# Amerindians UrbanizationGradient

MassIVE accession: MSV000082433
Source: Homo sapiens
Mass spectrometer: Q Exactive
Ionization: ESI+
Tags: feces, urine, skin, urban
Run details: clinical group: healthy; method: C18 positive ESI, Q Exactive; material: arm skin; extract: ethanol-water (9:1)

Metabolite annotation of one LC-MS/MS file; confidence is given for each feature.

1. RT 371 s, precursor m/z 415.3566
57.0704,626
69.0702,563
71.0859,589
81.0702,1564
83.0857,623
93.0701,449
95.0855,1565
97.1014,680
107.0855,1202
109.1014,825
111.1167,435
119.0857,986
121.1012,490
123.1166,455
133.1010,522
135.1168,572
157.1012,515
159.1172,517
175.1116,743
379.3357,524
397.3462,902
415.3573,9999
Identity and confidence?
Ion C28H47O2+, likely [M+H]+ of C28H46O2; structure open. Likely class: Steroids and steroid derivatives. (p = 0.85).
Annotated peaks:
  415.3573: C28H47O2+ (precursor)
  397.3462: C28H45O+ loss of H2O
  379.3357: C28H43+ loss of 2 H2O
  175.1116: C12H15O+
  159.1172: C12H15+
  157.1012: C12H13+
  135.1168: C10H15+
  123.1166: C9H15+
  119.0857: C9H11+
  111.1167: C8H15+
  109.1014: C8H13+
  107.0855: C8H11+
  97.1014: C7H13+
  95.0855: C7H11+
  93.0701: C7H9+
  83.0857: C6H11+
  81.0702: C6H9+
  71.0859: C5H11+
  69.0702: C5H9+
  57.0704: C4H9+
Chance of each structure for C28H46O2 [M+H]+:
  12% 7-Ketocampesterol, CC(C)C(C)CCC(C)C1CCC2C3C(=O)C=C4CC(O)CCC4(C)C3CCC12C
  10% CC(C)C(C)CCC(C)C1CCC2C3C(C=O)=C4CC(O)CCC4(C)C3CCC12C
  4% 5a-Campestan-3,6-dion, CC(C)C(C)CCC(C)C1CCC2C3CC(=O)C4CC(=O)CCC4(C)C3CCC12C
  4% CCC(CCCC1CCC2C3C(=O)C=C4CC(O)CCC4(C)C3CCC12C)C(C)C
  3% CC(CCCC(C)(C)C)C1CCC2C3C(=O)C=C4CC(O)CCC4(C)C3CCC12C
  67% none of these

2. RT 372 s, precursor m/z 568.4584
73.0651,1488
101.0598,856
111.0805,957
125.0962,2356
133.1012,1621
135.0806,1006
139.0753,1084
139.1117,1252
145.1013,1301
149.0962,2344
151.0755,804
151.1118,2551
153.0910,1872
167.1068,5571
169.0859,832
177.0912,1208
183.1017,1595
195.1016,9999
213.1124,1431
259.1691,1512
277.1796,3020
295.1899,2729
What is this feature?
Ion C33H62NO6+, likely [M+NH4]+ of C33H58O6; structure open. (p = 0.98).
Annotated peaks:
  295.1899: C17H27O4+
  277.1796: C17H25O3+
  259.1691: C17H23O2+
  213.1124: C11H17O4+
  195.1016: C11H15O3+
  183.1017: C10H15O3+
  177.0912: C11H13O2+
  169.0859: C9H13O3+
  167.1068: C10H15O2+
  153.0910: C9H13O2+
  151.1118: C10H15O+
  151.0755: C9H11O2+
  149.0962: C10H13O+
  145.1013: C11H13+
  139.1117: C9H15O+
  139.0753: C8H11O2+
  135.0806: C9H11O+
  111.0805: C7H11O+
  101.0598: C5H9O2+
  73.0651: C4H9O+

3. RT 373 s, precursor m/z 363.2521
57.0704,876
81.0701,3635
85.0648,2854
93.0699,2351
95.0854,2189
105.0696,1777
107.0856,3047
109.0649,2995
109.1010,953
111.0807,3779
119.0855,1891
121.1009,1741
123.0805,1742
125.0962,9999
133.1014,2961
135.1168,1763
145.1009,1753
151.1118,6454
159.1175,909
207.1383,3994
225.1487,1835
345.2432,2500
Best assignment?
The ion is C22H35O4+. (p = 1.00).
Annotated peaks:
  345.2432: C22H33O3+ loss of H2O
  225.1487: C13H21O3+ loss of C9H14O
  207.1383: C13H19O2+ loss of C9H16O2
  159.1175: C12H15+
  151.1118: C10H15O+
  145.1009: C11H13+
  135.1168: C10H15+
  119.0855: C9H11+
  111.0807: C7H11O+
  109.1010: C8H13+
  109.0649: C7H9O+
  107.0856: C8H11+
  105.0696: C8H9+
  95.0854: C7H11+
  93.0699: C7H9+
  85.0648: C5H9O+
  81.0701: C6H9+
  57.0704: C4H9+

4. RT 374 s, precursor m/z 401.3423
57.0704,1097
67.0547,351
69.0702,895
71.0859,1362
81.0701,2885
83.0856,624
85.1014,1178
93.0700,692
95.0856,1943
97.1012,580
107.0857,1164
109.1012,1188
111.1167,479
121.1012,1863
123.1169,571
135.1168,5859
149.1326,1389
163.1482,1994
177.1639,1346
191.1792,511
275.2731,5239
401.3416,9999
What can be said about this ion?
The ion is C27H45O2+. (p = 1.00).
Annotated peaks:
  401.3416: C27H45O2+ (precursor)
  275.2731: C20H35+ loss of C7H10O2
  191.1792: C14H23+
  177.1639: C13H21+
  163.1482: C12H19+
  149.1326: C11H17+
  135.1168: C10H15+
  123.1169: C9H15+
  111.1167: C8H15+
  109.1012: C8H13+
  107.0857: C8H11+
  97.1012: C7H13+
  95.0856: C7H11+
  93.0700: C7H9+
  85.1014: C6H13+
  83.0856: C6H11+
  81.0701: C6H9+
  71.0859: C5H11+
  69.0702: C5H9+
  67.0547: C5H7+
  57.0704: C4H9+

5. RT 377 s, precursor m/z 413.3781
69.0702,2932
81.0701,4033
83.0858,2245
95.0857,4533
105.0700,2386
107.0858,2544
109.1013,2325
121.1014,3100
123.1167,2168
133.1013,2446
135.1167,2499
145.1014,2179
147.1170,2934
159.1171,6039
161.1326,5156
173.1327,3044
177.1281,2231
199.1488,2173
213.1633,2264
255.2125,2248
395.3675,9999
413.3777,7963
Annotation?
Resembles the [M+H-H2O]+ spectrum of 7alpha-Hydroxycholesterol (CC(C)CCCC(C)C1CCC2C3C(O)C=C4CC(O)CCC4(C)C3CCC12C, m/z 385.3465); the precursor differs by +C2H4. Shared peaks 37, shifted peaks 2. That gives C29H49O+.
Annotated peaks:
  413.3777: C29H49O+ (precursor)
  395.3675: C29H47+ loss of H2O
  255.2125: C19H27+ loss of C10H22O
  213.1633: C16H21+
  199.1488: C15H19+
  177.1281: C12H17O+
  173.1327: C13H17+
  161.1326: C12H17+
  159.1171: C12H15+
  147.1170: C11H15+
  145.1014: C11H13+
  135.1167: C10H15+
  123.1167: C9H15+
  109.1013: C8H13+
  107.0858: C8H11+
  105.0700: C8H9+
  95.0857: C7H11+
  83.0858: C6H11+
  81.0701: C6H9+
  69.0702: C5H9+

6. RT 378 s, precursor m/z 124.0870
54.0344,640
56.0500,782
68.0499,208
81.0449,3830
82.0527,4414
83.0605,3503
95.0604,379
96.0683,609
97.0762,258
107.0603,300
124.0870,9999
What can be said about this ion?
The ion is C6H10N3+. (p = 1.00).
Annotated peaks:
  124.0870: C6H10N3+ (precursor)
  107.0603: C6H7N2+ loss of NH3
  97.0762: C5H9N2+ loss of HCN
  95.0604: C5H7N2+ loss of CH3N
  83.0605: C4H7N2+ loss of C2H3N
  81.0449: C4H5N2+ loss of C2H5N
  68.0499: C4H6N+ loss of C2H4N2
  56.0500: C3H6N+ loss of C3H4N2
  54.0344: C3H4N+ loss of C3H6N2

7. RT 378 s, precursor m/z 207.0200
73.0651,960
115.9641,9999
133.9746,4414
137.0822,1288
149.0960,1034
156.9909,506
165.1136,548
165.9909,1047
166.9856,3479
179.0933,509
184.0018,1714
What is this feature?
No annotation.

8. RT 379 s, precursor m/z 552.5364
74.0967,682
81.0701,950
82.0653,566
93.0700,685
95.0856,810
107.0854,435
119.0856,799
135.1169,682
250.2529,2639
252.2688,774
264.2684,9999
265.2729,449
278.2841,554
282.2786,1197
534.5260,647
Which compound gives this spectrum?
Cer 18:1;O2/17:0, C35H69NO3, [M+H]+; ceramide by its class-specific fragments.
Annotated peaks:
  534.5260: C35H68NO2+ loss of H2O
  282.2786: C18H36NO+
  278.2841: C19H36N+
  264.2684: C18H34N+
  252.2688: C17H34N+
  250.2529: C17H32N+
  135.1169: C10H15+
  119.0856: C9H11+
  107.0854: C8H11+
  95.0856: C7H11+
  93.0700: C7H9+
  82.0653: C5H8N+
  81.0701: C6H9+
  74.0967: C4H12N+

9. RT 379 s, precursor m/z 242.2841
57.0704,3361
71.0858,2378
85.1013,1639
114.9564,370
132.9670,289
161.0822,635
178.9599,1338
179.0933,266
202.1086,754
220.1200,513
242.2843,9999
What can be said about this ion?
The ion is C16H36N+. Likely class: Organonitrogen compounds. (p = 1.00).
Annotated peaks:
  242.2843: C16H36N+ (precursor)
  85.1013: C6H13+ loss of C10H23N
  71.0858: C5H11+ loss of C11H25N
  57.0704: C4H9+ loss of C12H27N

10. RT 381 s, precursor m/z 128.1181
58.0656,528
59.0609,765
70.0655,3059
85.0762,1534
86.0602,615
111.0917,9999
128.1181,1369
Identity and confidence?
The ion is C6H14N3+. (p = 1.00).
Annotated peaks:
  128.1181: C6H14N3+ (precursor)
  111.0917: C6H11N2+ loss of NH3
  85.0762: C4H9N2+ loss of C2H5N
  70.0655: C4H8N+ loss of C2H6N2
  59.0609: C2H7N2+ loss of C4H7N
  58.0656: C3H8N+ loss of C3H6N2
Chance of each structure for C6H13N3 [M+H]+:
  10% 2-(2-methyl-4,5-dihydroimidazol-1-yl)ethanamine, CC1=NCCN1CCN
  90% none of these

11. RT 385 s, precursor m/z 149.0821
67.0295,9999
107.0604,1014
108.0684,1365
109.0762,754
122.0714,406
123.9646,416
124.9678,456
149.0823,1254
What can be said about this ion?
The ion is C7H9N4+. (p = 1.00).
Annotated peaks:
  149.0823: C7H9N4+ (precursor)
  122.0714: C6H8N3+ loss of HCN
  109.0762: C6H9N2+ loss of CN2
  108.0684: C6H8N2+•
  107.0604: C6H7N2+ loss of CH2N2
  67.0295: C3H3N2+ loss of C4H6N2

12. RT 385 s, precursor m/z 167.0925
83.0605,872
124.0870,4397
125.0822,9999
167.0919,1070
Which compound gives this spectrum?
Ion C7H11N4O+, likely [M+H]+ of C7H10N4O; structure open. Likely class: Organonitrogen compounds. (p = 0.93).
Annotated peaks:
  167.0919: C7H11N4O+ (precursor)
  125.0822: C5H9N4+ loss of C2H2O
  124.0870: C6H10N3+ loss of HNCO
  83.0605: C4H7N2+ loss of C3H4N2O
Chance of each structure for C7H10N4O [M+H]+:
  6% CC(=O)Nc1nc(C)nc(C)n1 (in silico)
  5% CC(=O)Nc1nnc(C)c(C)n1 (in silico)
  4% N-[6-(methylamino)pyrimidin-4-yl]acetamide, CNc1cc(NC(C)=O)ncn1
  85% none of these

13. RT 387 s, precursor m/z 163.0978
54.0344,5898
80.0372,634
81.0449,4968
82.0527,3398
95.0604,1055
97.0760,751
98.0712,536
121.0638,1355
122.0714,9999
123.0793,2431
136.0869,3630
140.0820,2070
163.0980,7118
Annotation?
The ion is C8H11N4+. (p = 1.00).
Annotated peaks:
  163.0980: C8H11N4+ (precursor)
  136.0869: C7H10N3+ loss of HCN
  122.0714: C6H8N3+ loss of C2H3N
  121.0638: C6H7N3+•
  98.0712: C4H8N3+ loss of C4H3N
  97.0760: C5H9N2+ loss of C3H2N2
  95.0604: C5H7N2+ loss of C3H4N2
  81.0449: C4H5N2+ loss of C4H6N2
  54.0344: C3H4N+ loss of C5H7N3

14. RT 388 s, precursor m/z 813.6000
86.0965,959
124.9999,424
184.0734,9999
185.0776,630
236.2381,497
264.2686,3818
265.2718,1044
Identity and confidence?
No annotation.

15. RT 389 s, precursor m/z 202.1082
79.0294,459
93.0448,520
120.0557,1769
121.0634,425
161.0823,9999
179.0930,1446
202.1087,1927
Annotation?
The ion is C10H12N5+. (p = 1.00).
Annotated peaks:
  202.1087: C10H12N5+ (precursor)
  161.0823: C8H9N4+ loss of C2H3N
  120.0557: C6H6N3+ loss of C4H6N2
  93.0448: C5H5N2+ loss of C5H7N3
  79.0294: C4H3N2+ loss of C6H9N3

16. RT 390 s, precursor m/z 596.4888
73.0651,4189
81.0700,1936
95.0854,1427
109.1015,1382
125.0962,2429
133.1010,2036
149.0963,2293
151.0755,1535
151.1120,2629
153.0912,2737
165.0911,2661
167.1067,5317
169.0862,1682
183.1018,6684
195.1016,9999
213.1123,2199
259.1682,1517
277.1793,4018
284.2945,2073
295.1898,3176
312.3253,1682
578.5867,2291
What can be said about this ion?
The ion is C35H66NO6+. (p = 0.98).
Annotated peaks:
  312.3253: C20H42NO+
  295.1898: C17H27O4+
  284.2945: C18H38NO+
  277.1793: C17H25O3+
  259.1682: C17H23O2+
  213.1123: C11H17O4+
  195.1016: C11H15O3+
  183.1018: C10H15O3+
  169.0862: C9H13O3+
  167.1067: C10H15O2+
  165.0911: C10H13O2+
  153.0912: C9H13O2+
  151.1120: C10H15O+
  151.0755: C9H11O2+
  149.0963: C10H13O+
  109.1015: C8H13+
  95.0854: C7H11+
  81.0700: C6H9+
  73.0651: C4H9O+

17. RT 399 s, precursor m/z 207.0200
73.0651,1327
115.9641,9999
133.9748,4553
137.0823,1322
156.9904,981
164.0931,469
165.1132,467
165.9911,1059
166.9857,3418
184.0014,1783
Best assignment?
No annotation.

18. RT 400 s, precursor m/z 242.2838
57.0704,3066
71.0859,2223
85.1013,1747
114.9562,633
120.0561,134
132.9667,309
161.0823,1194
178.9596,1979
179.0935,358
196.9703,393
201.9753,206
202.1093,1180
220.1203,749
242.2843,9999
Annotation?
The ion is C16H36N+. Likely class: Organonitrogen compounds. (p = 1.00).
Annotated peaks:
  242.2843: C16H36N+ (precursor)
  85.1013: C6H13+ loss of C10H23N
  71.0859: C5H11+ loss of C11H25N
  57.0704: C4H9+ loss of C12H27N

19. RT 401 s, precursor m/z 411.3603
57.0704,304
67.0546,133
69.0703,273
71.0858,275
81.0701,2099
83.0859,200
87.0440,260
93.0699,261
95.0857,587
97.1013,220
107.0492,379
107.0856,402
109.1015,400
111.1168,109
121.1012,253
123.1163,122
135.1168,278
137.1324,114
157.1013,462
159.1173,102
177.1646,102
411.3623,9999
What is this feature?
The ion is C29H47O+. Likely class: Steroids and steroid derivatives. (p = 1.00).
Annotated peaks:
  411.3623: C29H47O+ (precursor)
  177.1646: C13H21+
  159.1173: C12H15+
  157.1013: C12H13+
  137.1324: C10H17+
  135.1168: C10H15+
  123.1163: C9H15+
  111.1168: C8H15+
  109.1015: C8H13+
  107.0856: C8H11+
  107.0492: C7H7O+
  97.1013: C7H13+
  95.0857: C7H11+
  93.0699: C7H9+
  83.0859: C6H11+
  81.0701: C6H9+
  71.0858: C5H11+
  69.0703: C5H9+
  67.0546: C5H7+
  57.0704: C4H9+

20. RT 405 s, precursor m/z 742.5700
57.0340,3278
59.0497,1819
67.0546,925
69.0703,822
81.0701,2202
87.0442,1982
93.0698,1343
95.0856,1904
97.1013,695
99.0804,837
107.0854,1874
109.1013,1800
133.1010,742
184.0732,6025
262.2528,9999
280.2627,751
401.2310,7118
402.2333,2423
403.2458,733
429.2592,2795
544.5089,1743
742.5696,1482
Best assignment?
[M+H]+ of PC O-34:3, C42H80NO7P (rule-based lipid annotation).
Annotated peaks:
  742.5696: C42H81NO7P+ (precursor)
  544.5089: C36H66NO2+ loss of C6H15O5P
  280.2627: C18H34NO+
  262.2528: C18H32N+
  184.0732: C5H15NO4P+
  109.1013: C8H13+
  107.0854: C8H11+
  99.0804: C6H11O+
  97.1013: C7H13+
  95.0856: C7H11+
  93.0698: C7H9+
  87.0442: C4H7O2+
  81.0701: C6H9+
  69.0703: C5H9+
  67.0546: C5H7+
  59.0497: C3H7O+
  57.0340: C3H5O+

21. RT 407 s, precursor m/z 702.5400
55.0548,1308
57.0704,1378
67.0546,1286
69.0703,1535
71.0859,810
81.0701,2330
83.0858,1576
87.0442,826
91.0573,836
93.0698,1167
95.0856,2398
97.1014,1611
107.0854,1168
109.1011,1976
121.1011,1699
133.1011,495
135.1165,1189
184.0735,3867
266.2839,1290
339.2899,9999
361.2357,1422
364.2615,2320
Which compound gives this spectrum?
The ion is C39H77NO7P+. Likely class: Glycerophospholipids. (p = 1.00).
Annotated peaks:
  361.2357: C22H33O4+
  339.2899: C21H39O3+
  266.2839: C18H36N+
  184.0735: C5H15NO4P+
  135.1165: C10H15+
  109.1011: C8H13+
  107.0854: C8H11+
  97.1014: C7H13+
  95.0856: C7H11+
  93.0698: C7H9+
  87.0442: C4H7O2+
  83.0858: C6H11+
  81.0701: C6H9+
  71.0859: C5H11+
  69.0703: C5H9+
  67.0546: C5H7+
  57.0704: C4H9+
  55.0548: C4H7+

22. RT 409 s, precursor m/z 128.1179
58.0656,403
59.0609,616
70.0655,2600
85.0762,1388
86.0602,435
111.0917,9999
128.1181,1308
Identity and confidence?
Ion C6H14N3+, likely [M+H]+ of C6H13N3; structure open. (p = 0.90).
Annotated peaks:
  128.1181: C6H14N3+ (precursor)
  111.0917: C6H11N2+ loss of NH3
  85.0762: C4H9N2+ loss of C2H5N
  70.0655: C4H8N+ loss of C2H6N2
  59.0609: C2H7N2+ loss of C4H7N
  58.0656: C3H8N+ loss of C3H6N2
Chance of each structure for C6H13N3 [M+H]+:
  23% 2-(2-methyl-4,5-dihydroimidazol-1-yl)ethanamine, CC1=NCCN1CCN
  6% (2-methyl-1,4,5,6-tetrahydropyrimidin-6-yl)methanamine, CC1=NCCC(CN)N1
  4% 2,6-dimethyl-1,4,5,6-tetrahydropyrimidin-4-amine, CC1=NC(N)CC(C)N1
  67% none of these

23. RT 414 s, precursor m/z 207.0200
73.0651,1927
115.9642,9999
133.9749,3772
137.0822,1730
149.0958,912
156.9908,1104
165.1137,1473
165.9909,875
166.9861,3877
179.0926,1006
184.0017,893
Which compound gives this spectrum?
Unknown.

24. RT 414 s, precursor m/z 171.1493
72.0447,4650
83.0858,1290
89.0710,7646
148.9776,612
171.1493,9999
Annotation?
Ion C9H19N2O+, likely [M+H]+ of C9H18N2O; structure open. (p = 0.91).
Annotated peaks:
  171.1493: C9H19N2O+ (precursor)
  89.0710: C3H9N2O+ loss of C6H10
  83.0858: C6H11+ loss of C3H8N2O
  72.0447: C3H6NO+ loss of C6H13N
Chance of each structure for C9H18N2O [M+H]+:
  28% 3-Cyclohexyl-1,1-dimethylurea, CN(C)C(=O)NC1CCCCC1
  72% none of these

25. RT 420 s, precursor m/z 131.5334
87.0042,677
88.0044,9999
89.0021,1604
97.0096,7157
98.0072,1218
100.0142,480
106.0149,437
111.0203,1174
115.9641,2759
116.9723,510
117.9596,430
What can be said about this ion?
No confident match or formula.
